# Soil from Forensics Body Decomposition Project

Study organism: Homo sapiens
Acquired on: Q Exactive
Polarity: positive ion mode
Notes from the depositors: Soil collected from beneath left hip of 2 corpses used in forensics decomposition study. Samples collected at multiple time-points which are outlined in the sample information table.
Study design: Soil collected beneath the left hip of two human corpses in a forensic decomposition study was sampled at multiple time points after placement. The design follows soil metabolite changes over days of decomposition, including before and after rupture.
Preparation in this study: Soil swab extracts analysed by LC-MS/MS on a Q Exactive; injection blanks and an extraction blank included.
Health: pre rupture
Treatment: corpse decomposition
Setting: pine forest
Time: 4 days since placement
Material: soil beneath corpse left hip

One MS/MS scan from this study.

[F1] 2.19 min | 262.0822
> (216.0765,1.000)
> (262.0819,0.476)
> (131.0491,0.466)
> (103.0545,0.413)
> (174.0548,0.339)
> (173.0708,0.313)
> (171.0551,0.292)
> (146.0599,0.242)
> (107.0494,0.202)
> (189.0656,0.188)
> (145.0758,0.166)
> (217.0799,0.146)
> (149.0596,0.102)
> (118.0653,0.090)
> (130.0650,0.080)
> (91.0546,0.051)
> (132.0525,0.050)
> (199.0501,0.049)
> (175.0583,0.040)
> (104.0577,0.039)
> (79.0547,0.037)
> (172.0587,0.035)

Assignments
F1 (262.0822): Ion C12H12N3O4+, likely [M+H]+ of C12H11N3O4; structure open.
Possible structures for C12H11N3O4 [M+H]+ (probability): 0.20 O=C1NC(=NC(Cc2ccccc2)C(=O)O)NC1=O (in silico) | 0.03 O=C1NC(=O)C(=NC(Cc2ccccc2)C(=O)O)N1 (in silico) | 0.77 something else
Peaks: 262.0819 C12H12N3O4+ (precursor) | 216.0765 C11H10N3O2+ loss of CH2O2 | 199.0501 C11H7N2O2+ loss of CH5NO2 | 189.0656 C10H9N2O2+ loss of C2H3NO2 | 174.0548 C10H8NO2+ loss of C2H4N2O2 | 173.0708 C10H9N2O+ loss of C2H3NO3 | 171.0551 C10H7N2O+ loss of C2H5NO3 | 149.0596 C9H9O2+ | 146.0599 C9H8NO+ | 145.0758 C9H9N2+ | 131.0491 C9H7O+ | 130.0650 C9H8N+ | 118.0653 C8H8N+ | 107.0494 C7H7O+ | 103.0545 C8H7+ | 91.0546 C7H7+
